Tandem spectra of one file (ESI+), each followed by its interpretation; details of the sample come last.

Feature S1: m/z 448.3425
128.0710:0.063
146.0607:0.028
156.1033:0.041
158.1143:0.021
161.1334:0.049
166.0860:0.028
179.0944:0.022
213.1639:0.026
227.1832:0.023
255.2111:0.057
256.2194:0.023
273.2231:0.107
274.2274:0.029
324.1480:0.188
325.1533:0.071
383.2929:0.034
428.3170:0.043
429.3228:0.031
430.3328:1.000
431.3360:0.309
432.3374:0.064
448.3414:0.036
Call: Ion formula C27H46NO4+; adduct and structure open. Likely class: Steroids and steroid derivatives. Confidence 1.00. Observed at 234 s.
Peak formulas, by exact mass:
  448.3414 precursor
  430.3328 C27H44NO3+ (loss of H2O)
  273.2231 C19H29O+ (loss of C8H17NO3)
  255.2111 C19H27+ (loss of C8H19NO4)
  161.1334 C12H17+
  156.1033 C8H14NO2+
  128.0710 C6H10NO2+

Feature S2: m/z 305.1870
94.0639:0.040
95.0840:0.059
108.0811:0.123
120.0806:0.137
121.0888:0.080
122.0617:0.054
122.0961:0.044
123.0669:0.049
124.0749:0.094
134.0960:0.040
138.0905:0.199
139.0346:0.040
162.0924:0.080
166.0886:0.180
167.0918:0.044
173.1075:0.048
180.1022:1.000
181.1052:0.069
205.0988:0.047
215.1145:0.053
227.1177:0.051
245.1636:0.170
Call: Ion formula C17H25N2O3+; adduct and structure open. Confidence 0.98. Observed at 213 s.
Peak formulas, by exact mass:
  245.1636 C15H21N2O+ (loss of C2H4O2)
  227.1177 C14H15N2O+ (loss of C3H10O2)
  205.0988 C11H13N2O2+ (loss of C6H12O)
  180.1022 C10H14NO2+ (loss of C7H11NO)
  173.1075 C11H13N2+ (loss of C6H12O3)
  162.0924 C10H12NO+ (loss of C7H13NO2)
  138.0905 C8H12NO+ (loss of C9H13NO2)
  134.0960 C9H12N+ (loss of C8H13NO3)
  124.0749 C7H10NO+ (loss of C10H15NO2)
  122.0961 C8H12N+ (loss of C9H13NO3)
  120.0806 C8H10N+ (loss of C9H15NO3)
  108.0811 C7H10N+ (loss of C10H15NO3)
  95.0840 C7H11+

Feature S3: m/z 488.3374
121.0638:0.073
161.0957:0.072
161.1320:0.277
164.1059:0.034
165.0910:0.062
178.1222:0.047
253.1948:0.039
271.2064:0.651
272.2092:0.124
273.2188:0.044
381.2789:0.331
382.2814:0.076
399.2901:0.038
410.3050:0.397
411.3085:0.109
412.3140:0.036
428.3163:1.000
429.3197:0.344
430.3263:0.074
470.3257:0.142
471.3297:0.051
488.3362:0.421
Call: Likely formula C29H45NO5 ([M+H]+, ion C29H46NO5+). Confidence 0.97. Observed at 281 s.
Peak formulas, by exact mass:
  488.3362 precursor
  470.3257 C29H44NO4+ (loss of H2O)
  428.3163 C27H42NO3+ (loss of C2H4O2)
  410.3050 C27H40NO2+ (loss of C2H6O3)
  381.2789 C26H37O2+ (loss of C3H9NO3)
  273.2188 C19H29O+
  271.2064 C19H27O+
  178.1222 C11H16NO+
  165.0910 C10H13O2+
  161.1320 C12H17+
  161.0957 C11H13O+
  121.0638 C8H9O+

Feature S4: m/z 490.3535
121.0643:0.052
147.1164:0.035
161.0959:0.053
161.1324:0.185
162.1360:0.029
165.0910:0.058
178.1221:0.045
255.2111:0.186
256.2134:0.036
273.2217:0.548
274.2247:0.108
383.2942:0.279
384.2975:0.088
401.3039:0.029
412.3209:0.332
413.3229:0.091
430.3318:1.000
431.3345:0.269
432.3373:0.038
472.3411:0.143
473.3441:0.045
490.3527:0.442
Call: Likely formula C29H47NO5 ([M+H]+, ion C29H48NO5+). Likely class: Steroids and steroid derivatives. Confidence 0.94. Observed at 268 s.
Peak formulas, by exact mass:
  490.3527 precursor
  472.3411 C29H46NO4+ (loss of H2O)
  430.3318 C27H44NO3+ (loss of C2H4O2)
  412.3209 C27H42NO2+ (loss of C2H6O3)
  383.2942 C26H39O2+ (loss of C3H9NO3)
  273.2217 C19H29O+
  255.2111 C19H27+
  178.1221 C11H16NO+
  165.0910 C10H13O2+
  161.1324 C12H17+
  161.0959 C11H13O+
  121.0643 C8H9O+
Candidates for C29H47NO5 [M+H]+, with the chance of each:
  CC(=O)OC1CC(CO)CNC12OC1CC3C4CCC5CC(O)CCC5(C)C4CCC3(C)C1C2C (in silico): 0.15
  CC(=O)OC1CCC2(C)C(CCC3C2CCC2(C)C3CC3OC4(NCC(CO)CC4O)C(C)C32)C1 (in silico): 0.03
  other: 0.82

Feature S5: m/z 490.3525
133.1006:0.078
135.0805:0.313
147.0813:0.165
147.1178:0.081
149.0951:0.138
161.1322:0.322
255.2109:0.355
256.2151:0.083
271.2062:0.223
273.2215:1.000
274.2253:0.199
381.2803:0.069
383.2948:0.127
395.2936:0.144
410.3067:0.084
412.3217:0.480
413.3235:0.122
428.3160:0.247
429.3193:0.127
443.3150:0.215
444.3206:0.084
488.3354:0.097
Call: Ion formula C29H48NO5+; adduct and structure open. Likely class: Steroids and steroid derivatives. Confidence 0.99. Observed at 260 s.
Peak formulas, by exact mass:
  443.3150 C28H43O4+ (loss of CH5NO)
  428.3160 C27H42NO3+ (loss of C2H6O2)
  412.3217 C27H42NO2+ (loss of C2H6O3)
  410.3067 C27H40NO2+ (loss of C2H8O3)
  395.2936 C27H39O2+ (loss of C2H9NO3)
  383.2948 C26H39O2+ (loss of C3H9NO3)
  381.2803 C26H37O2+ (loss of C3H11NO3)
  273.2215 C19H29O+
  271.2062 C19H27O+
  255.2109 C19H27+
  161.1322 C12H17+
  149.0951 C10H13O+
  147.1178 C11H15+
  147.0813 C10H11O+
  135.0805 C9H11O+
  133.1006 C10H13+

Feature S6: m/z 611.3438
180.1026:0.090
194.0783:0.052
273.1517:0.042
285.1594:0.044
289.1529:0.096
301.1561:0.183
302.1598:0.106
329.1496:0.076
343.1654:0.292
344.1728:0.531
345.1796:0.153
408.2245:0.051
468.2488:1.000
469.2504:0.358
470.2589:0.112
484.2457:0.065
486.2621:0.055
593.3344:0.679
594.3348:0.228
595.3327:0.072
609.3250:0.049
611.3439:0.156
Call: Likely formula C33H46N4O7 ([M+H]+, ion C33H47N4O7+). Likely class: Tetrapyrroles and derivatives. Confidence 0.97. Observed at 222 s.
Peak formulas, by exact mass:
  611.3439 precursor
  593.3344 C33H45N4O6+ (loss of H2O)
  329.1496 C18H21N2O4+
  302.1598 C14H24NO6+
  285.1594 C17H21N2O2+
  180.1026 C10H14NO2+
Candidates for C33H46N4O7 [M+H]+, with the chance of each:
  CCC1C(C=C2NC(Cc3[nH]c(CC4NC(=O)C(C(C)O)=C4C)c(C)c3CCC(=O)O)=C(CCC(=O)O)C2C)NC(=O)C1C: 0.05
  CC=C1C(O)NC(Cc2[nH]c(C=c3[nH]c(=C(O)C4NC(=O)C(C)C4CC)c(C)c3CCC(=O)O)c(CCC(=O)O)c2C)C1C: 0.05
  other: 0.90

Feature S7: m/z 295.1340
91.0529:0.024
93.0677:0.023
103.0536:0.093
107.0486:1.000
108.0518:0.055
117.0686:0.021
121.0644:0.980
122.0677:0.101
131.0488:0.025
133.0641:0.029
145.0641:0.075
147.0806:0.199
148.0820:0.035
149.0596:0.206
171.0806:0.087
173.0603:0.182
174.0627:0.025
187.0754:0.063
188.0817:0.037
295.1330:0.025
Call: Likely formula C19H18O3 ([M+H]+, ion C19H19O3+). Confidence 0.73. Observed at 296 s.
Peak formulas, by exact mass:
  295.1330 precursor
  187.0754 C12H11O2+ (loss of C7H8O)
  173.0603 C11H9O2+ (loss of C8H10O)
  171.0806 C12H11O+ (loss of C7H8O2)
  149.0596 C9H9O2+ (loss of C10H10O)
  147.0806 C10H11O+ (loss of C9H8O2)
  145.0641 C10H9O+ (loss of C9H10O2)
  121.0644 C8H9O+ (loss of C11H10O2)
  107.0486 C7H7O+ (loss of C12H12O2)
  103.0536 C8H7+ (loss of C11H12O3)

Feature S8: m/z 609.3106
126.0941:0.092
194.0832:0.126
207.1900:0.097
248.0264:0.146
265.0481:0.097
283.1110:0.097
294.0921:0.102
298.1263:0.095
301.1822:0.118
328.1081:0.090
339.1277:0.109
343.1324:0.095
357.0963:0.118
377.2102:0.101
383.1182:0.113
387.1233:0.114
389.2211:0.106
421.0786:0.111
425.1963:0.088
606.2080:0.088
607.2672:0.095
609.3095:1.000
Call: Unassigned. Observed at 196 s.

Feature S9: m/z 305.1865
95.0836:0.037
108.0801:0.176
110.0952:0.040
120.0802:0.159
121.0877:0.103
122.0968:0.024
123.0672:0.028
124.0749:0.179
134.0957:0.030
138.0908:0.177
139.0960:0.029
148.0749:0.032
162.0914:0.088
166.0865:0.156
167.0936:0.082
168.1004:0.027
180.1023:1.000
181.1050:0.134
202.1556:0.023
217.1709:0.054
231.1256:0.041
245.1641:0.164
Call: Ion formula C17H25N2O3+; adduct and structure open. Confidence 0.98. Observed at 216 s.
Peak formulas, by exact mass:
  245.1641 C15H21N2O+ (loss of C2H4O2)
  217.1709 C14H21N2+ (loss of C3H4O3)
  180.1023 C10H14NO2+ (loss of C7H11NO)
  166.0865 C9H12NO2+ (loss of C8H13NO)
  162.0914 C10H12NO+ (loss of C7H13NO2)
  138.0908 C8H12NO+ (loss of C9H13NO2)
  124.0749 C7H10NO+ (loss of C10H15NO2)
  120.0802 C8H10N+ (loss of C9H15NO3)
  110.0952 C7H12N+ (loss of C10H13NO3)
  108.0801 C7H10N+ (loss of C10H15NO3)

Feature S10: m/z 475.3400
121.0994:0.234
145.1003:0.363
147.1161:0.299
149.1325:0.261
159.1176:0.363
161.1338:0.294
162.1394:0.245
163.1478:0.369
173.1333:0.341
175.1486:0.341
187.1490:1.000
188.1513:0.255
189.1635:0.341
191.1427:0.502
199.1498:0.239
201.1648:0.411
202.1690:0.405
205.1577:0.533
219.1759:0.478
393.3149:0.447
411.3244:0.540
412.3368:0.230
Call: Tentative composition C29H47O5+. Confidence 0.83. Observed at 312 s.
Peak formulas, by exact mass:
  411.3244 C28H43O2+ (loss of CH2O2 + H2O)
  393.3149 C28H41O+ (loss of CH6O4)
  219.1759 C15H23O+
  205.1577 C14H21O+
  201.1648 C15H21+
  199.1498 C15H19+
  191.1427 C13H19O+
  189.1635 C14H21+
  187.1490 C14H19+
  175.1486 C13H19+
  173.1333 C13H17+
  163.1478 C12H19+
  161.1338 C12H17+
  159.1176 C12H15+
  149.1325 C11H17+
  147.1161 C11H15+
  145.1003 C11H13+

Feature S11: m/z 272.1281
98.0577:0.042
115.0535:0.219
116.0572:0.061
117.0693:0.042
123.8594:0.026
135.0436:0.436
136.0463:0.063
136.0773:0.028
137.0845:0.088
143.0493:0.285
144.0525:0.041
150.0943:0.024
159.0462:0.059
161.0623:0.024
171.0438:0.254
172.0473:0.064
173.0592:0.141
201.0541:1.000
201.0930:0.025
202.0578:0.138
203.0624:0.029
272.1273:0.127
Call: Piperyline, C16H17NO3, [M+H]+, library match (level 2). SMILES O=C(C=CC=Cc1ccc2c(c1)OCO2)N1CCCC1. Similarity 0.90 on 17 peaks. Observed at 304 s.
Peak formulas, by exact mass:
  272.1273 precursor
  201.0541 C12H9O3+ from *C(=O)C=CC=Cc1ccc2c(c1)OCO2
  173.0592 C11H9O2+ from *C=CC=Cc1ccc2c(c1)OCO2
  171.0438 C11H7O2+ (loss of C5H11NO)
  143.0493 C10H7O+ (loss of C6H11NO2)
  135.0436 C8H7O2+ (loss of C8H11NO)
  117.0693 C9H9+ (loss of C7H9NO3)
  115.0535 C9H7+ (loss of C7H11NO3)

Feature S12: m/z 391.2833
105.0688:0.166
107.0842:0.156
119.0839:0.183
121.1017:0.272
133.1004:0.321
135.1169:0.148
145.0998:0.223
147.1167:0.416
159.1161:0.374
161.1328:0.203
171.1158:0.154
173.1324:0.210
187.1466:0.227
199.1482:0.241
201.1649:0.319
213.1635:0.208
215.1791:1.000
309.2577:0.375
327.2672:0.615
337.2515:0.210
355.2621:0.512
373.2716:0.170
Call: [M+H]+ of 12-Ketolithocholic acid (C24H38O4); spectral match. CC(CCC(=O)O)C1CCC2C3CCC4CC(O)CCC4(C)C3CC(=O)C12C. Observed at 326 s.
Peak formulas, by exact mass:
  373.2716 C24H37O3+ (loss of H2O)
  355.2621 C24H35O2+ (loss of 2 H2O)
  337.2515 C24H33O+ (loss of 3 H2O)
  327.2672 C23H35O+ (loss of CH2O2 + H2O)
  309.2577 C23H33+ (loss of CH6O4)
  215.1791 C16H23+ (loss of C8H16O4)
  213.1635 C16H21+ (loss of C8H18O4)
  201.1649 C15H21+ (loss of C9H18O4)
  199.1482 C15H19+ (loss of C9H20O4)
  187.1466 C14H19+
  173.1324 C13H17+
  171.1158 C13H15+
  161.1328 C12H17+
  159.1161 C12H15+
  147.1167 C11H15+
  145.0998 C11H13+
  135.1169 C10H15+
  133.1004 C10H13+
  121.1017 C9H13+
  119.0839 C9H11+
  107.0842 C8H11+
  105.0688 C8H9+

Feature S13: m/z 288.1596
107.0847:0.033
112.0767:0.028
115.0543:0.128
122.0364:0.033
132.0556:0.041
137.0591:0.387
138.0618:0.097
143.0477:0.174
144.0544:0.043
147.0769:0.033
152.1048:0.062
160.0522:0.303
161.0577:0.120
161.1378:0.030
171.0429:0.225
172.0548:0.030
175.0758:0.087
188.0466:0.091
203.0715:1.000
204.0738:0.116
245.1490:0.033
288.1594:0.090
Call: Ion formula C17H22NO3+; adduct and structure open. Likely class: Phenols. Confidence 1.00. Observed at 282 s.
Peak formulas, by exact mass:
  288.1594 precursor
  203.0715 C12H11O3+ (loss of C5H11N)
  175.0758 C11H11O2+ (loss of C6H11NO)
  171.0429 C11H7O2+ (loss of C6H15NO)
  143.0477 C10H7O+ (loss of C7H15NO2)
  137.0591 C8H9O2+ (loss of C9H13NO)
  115.0543 C9H7+ (loss of C8H15NO3)

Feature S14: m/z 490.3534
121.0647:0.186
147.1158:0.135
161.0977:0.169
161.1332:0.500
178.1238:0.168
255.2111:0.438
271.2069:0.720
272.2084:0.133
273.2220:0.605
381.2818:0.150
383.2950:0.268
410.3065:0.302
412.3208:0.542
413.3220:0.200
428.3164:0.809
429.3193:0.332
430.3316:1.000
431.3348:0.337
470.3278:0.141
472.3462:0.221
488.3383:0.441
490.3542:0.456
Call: Tentative composition C29H48NO5+. Confidence 0.88. Observed at 280 s.
Peak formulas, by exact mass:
  490.3542 precursor
  472.3462 C29H46NO4+ (loss of H2O)
  430.3316 C27H44NO3+ (loss of C2H4O2)
  428.3164 C27H42NO3+ (loss of C2H6O2)
  412.3208 C27H42NO2+ (loss of C2H6O3)
  410.3065 C27H40NO2+ (loss of C2H8O3)
  383.2950 C26H39O2+ (loss of C3H9NO3)
  381.2818 C26H37O2+ (loss of C3H11NO3)
  273.2220 C19H29O+
  271.2069 C19H27O+
  255.2111 C19H27+
  178.1238 C11H16NO+
  161.1332 C12H17+
  147.1158 C11H15+
  121.0647 C8H9O+

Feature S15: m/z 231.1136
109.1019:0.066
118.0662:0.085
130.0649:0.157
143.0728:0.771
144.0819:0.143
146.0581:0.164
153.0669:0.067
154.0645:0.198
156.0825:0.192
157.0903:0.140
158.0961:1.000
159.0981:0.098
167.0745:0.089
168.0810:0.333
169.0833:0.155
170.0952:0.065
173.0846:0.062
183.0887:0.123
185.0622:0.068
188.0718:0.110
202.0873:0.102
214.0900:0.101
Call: [M+H]+ of C13H14N2O2. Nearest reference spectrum Tetrahydroharman-3-carboxylic acid, CC1NC(C(=O)O)Cc2c1[nH]c1ccccc21; the fit is partial, so an isomer is as likely. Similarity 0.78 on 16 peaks. Observed at 191 s.
Peak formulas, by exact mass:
  188.0718 C11H10NO2+ (loss of C2H5N)
  170.0952 C12H12N+ (loss of CH3NO2)
  168.0810 C12H10N+ (loss of CH5NO2)
  158.0961 C11H12N+ (loss of C2H3NO2)
  154.0645 C11H8N+ (loss of C2H7NO2)
  144.0819 C10H10N+ (loss of C3H5NO2)
  130.0649 C9H8N+ (loss of C4H7NO2)
  118.0662 C8H8N+ (loss of C5H7NO2)

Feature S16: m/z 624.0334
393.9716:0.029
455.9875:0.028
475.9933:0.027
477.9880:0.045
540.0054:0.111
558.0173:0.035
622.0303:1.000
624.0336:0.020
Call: No annotation. Observed at 281 s.

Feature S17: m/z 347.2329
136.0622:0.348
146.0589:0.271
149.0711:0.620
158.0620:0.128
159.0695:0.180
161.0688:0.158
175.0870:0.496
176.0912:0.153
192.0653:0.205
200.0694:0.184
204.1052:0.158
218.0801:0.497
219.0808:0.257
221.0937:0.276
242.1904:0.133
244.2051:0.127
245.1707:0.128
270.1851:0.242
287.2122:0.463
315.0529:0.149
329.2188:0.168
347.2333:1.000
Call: Tentative composition C20H31N2O3+. Confidence 0.56. Observed at 316 s.
Peak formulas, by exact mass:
  347.2333 precursor
  329.2188 C20H29N2O2+ (loss of H2O)
  287.2122 C18H27N2O+ (loss of C2H4O2)
  270.1851 C18H24NO+ (loss of C2H7NO2)
  244.2051 C17H26N+ (loss of C3H5NO3)
  242.1904 C17H24N+ (loss of C3H7NO3)
  221.0937 C11H13N2O3+ (loss of C9H18)
  218.0801 C12H12NO3+ (loss of C8H19N)
  192.0653 C10H10NO3+ (loss of C10H21N)
  175.0870 C10H11N2O+ (loss of C10H20O2)
  149.0711 C8H9N2O+ (loss of C12H22O2)
  146.0589 C9H8NO+

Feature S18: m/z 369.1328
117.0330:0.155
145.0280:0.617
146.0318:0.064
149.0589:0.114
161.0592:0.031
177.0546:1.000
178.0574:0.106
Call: C21H20O6, seen as [M+H]+. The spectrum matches curcumin, COc1cc(C=CC(=O)CC(=O)C=Cc2ccc(O)c(OC)c2)ccc1O (MSI level 2). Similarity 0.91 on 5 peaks. Observed at 269 s.
Peak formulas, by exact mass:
  177.0546 C10H9O3+ feruloyl acylium
  161.0592 C10H9O2+
  149.0589 C9H9O2+ from *C=Cc1ccc(O)c(OC)c1
  145.0280 C9H5O2+
  117.0330 C8H5O+

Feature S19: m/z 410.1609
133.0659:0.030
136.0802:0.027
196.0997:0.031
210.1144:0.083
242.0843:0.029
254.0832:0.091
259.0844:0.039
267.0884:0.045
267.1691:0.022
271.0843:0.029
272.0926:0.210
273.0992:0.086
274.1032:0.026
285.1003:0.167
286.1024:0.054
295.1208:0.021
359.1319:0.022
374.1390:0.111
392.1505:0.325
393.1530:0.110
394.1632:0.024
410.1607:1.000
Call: Likely formula C23H23NO6 ([M+H]+, ion C23H24NO6+). Confidence 0.92. Observed at 205 s.
Peak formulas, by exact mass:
  410.1607 precursor
  392.1505 C23H22NO5+ (loss of H2O)
  374.1390 C23H20NO4+ (loss of 2 H2O)
  272.0926 C15H14NO4+ (loss of C8H10O2)
  254.0832 C15H12NO3+ (loss of C8H12O3)
  133.0659 C9H9O+

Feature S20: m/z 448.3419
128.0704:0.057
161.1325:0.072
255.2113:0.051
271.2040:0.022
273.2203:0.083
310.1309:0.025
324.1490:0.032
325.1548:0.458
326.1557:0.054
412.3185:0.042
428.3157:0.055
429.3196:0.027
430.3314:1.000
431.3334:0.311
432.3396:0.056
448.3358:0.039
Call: Ion formula C27H46NO4+; adduct and structure open. Confidence 0.96. Observed at 237 s.
Peak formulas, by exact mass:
  430.3314 C27H44NO3+ (loss of H2O)
  412.3185 C27H42NO2+ (loss of 2 H2O)
  273.2203 C19H29O+ (loss of C8H17NO3)
  255.2113 C19H27+ (loss of C8H19NO4)
  161.1325 C12H17+
  128.0704 C6H10NO2+

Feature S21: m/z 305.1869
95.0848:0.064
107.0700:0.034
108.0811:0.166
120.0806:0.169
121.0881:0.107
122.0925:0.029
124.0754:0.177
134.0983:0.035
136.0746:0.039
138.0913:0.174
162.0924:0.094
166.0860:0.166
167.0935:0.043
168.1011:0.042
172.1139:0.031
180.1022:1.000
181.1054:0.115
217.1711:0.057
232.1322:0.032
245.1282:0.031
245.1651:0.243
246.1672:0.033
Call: Ion formula C17H25N2O3+; adduct and structure open. Confidence 0.98. Observed at 214 s.
Peak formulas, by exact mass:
  245.1651 C15H21N2O+ (loss of C2H4O2)
  217.1711 C14H21N2+ (loss of C3H4O3)
  180.1022 C10H14NO2+ (loss of C7H11NO)
  168.1011 C9H14NO2+ (loss of C8H11NO)
  166.0860 C9H12NO2+ (loss of C8H13NO)
  162.0924 C10H12NO+ (loss of C7H13NO2)
  138.0913 C8H12NO+ (loss of C9H13NO2)
  124.0754 C7H10NO+ (loss of C10H15NO2)
  120.0806 C8H10N+ (loss of C9H15NO3)
  108.0811 C7H10N+ (loss of C10H15NO3)
  95.0848 C7H11+

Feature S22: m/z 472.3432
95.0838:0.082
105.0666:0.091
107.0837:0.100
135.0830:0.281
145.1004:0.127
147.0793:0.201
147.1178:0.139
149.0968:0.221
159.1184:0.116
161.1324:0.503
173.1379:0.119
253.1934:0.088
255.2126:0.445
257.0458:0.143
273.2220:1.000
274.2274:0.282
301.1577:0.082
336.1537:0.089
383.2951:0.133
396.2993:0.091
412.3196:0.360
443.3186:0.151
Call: Ion formula C29H46NO4+; adduct and structure open. Confidence 0.95. Observed at 259 s.
Peak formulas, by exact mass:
  443.3186 C28H43O4+ (loss of CH3N)
  412.3196 C27H42NO2+ (loss of C2H4O2)
  383.2951 C26H39O2+ (loss of C3H7NO2)
  273.2220 C19H29O+ (loss of C10H17NO3)
  255.2126 C19H27+
  253.1934 C19H25+
  161.1324 C12H17+
  149.0968 C10H13O+
  147.1178 C11H15+
  147.0793 C10H11O+
  145.1004 C11H13+
  95.0838 C7H11+

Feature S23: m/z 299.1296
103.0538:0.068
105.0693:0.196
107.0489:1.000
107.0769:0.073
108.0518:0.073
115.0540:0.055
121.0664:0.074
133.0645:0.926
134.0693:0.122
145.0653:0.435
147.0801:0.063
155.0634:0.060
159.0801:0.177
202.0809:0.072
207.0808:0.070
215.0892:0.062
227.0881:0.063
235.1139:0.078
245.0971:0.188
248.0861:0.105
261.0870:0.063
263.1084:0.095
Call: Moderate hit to Enterolactone, O=C1OCC(Cc2cccc(O)c2)C1Cc1cccc(O)c1; C18H18O4 as [M+H]+. The formula is firmer than the structure. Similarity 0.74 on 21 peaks. Observed at 267 s.
Peak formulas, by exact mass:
  245.0971 C18H13O+ (loss of 3 H2O)
  159.0801 C11H11O+ (loss of C7H8O3)
  145.0653 C10H9O+ (loss of C8H10O3)
  133.0645 C9H9O+ (loss of C9H10O3)
  115.0540 C9H7+ (loss of C9H12O4)
  107.0489 C7H7O+ (loss of C11H12O3)
  105.0693 C8H9+ (loss of C10H10O4)
  103.0538 C8H7+ (loss of C10H12O4)

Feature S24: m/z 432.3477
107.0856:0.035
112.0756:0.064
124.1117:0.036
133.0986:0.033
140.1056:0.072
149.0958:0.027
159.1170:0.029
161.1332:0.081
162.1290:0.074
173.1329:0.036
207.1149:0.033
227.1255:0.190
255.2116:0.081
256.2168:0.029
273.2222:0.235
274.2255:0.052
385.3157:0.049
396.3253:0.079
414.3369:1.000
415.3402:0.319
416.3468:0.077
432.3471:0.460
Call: Likely formula C27H45NO3 ([M+H]+, ion C27H46NO3+). Likely class: Steroids and steroid derivatives. Confidence 0.95. Observed at 261 s.
Peak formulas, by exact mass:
  432.3471 precursor
  414.3369 C27H44NO2+ (loss of H2O)
  396.3253 C27H42NO+ (loss of 2 H2O)
  273.2222 C19H29O+ (loss of C8H17NO2)
  255.2116 C19H27+ (loss of C8H19NO3)
  162.1290 C11H16N+
  161.1332 C12H17+
  140.1056 C8H14NO+
  112.0756 C6H10NO+
Candidates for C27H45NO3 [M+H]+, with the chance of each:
  CC1CNC2(OC3CC4C5CCC6CC(O)CCC6(C)C5CCC4(C)C3C2C)C(O)C1: 0.09
  CC1CNC2C(C)C3C(CC4C5CCC6CC(O)CCC6(C)C5CCC43C)OC2(O)C1: 0.04
  CC1CNC2(CC1O)OC1CC3C4CCC5CC(O)CCC5(C)C4CCC3(C)C1C2C: 0.04
  other: 0.83

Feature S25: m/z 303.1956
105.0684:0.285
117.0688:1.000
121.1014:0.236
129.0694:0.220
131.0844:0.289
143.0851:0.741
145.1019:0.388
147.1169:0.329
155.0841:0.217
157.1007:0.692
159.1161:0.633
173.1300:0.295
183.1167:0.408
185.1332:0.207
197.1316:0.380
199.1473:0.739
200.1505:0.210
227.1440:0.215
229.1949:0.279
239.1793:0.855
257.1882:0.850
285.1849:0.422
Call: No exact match. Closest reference: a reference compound, CC1(C(=O)O)CCCC2(C)C1CCC13CC(CCC21)C1(CO)OC31 ([M+H-H2O]+ 317.2111), shifted by -14.0157 (-CH2). That gives C19H27O3+. Treat the relationship as a lead only. Observed at 243 s.
Peak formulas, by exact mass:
  285.1849 C19H25O2+ (loss of H2O)
  257.1882 C18H25O+ (loss of CH2O2)
  239.1793 C18H23+ (loss of CH2O2 + H2O)
  229.1949 C17H25+ (loss of C2H2O3)
  199.1473 C15H19+ (loss of C4H8O3)
  197.1316 C15H17+ (loss of C4H10O3)
  185.1332 C14H17+ (loss of C5H10O3)
  183.1167 C14H15+ (loss of C5H12O3)
  159.1161 C12H15+ (loss of C7H12O3)
  157.1007 C12H13+ (loss of C7H14O3)
  155.0841 C12H11+ (loss of C7H16O3)
  147.1169 C11H15+ (loss of C8H12O3)
  145.1019 C11H13+ (loss of C8H14O3)
  143.0851 C11H11+ (loss of C8H16O3)
  131.0844 C10H11+ (loss of C9H16O3)
  129.0694 C10H9+ (loss of C9H18O3)
  121.1014 C9H13+ (loss of C10H14O3)
  117.0688 C9H9+ (loss of C10H18O3)
  105.0684 C8H9+ (loss of C11H18O3)

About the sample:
Species: Homo sapiens
Mass spectrometer: maXis
Preparation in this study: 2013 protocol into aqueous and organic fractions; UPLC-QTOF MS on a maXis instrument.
Run details: method: organic extract, maXis; material: gastrointestinal mucosal biopsy or stool
Project: Human dataset
Accession: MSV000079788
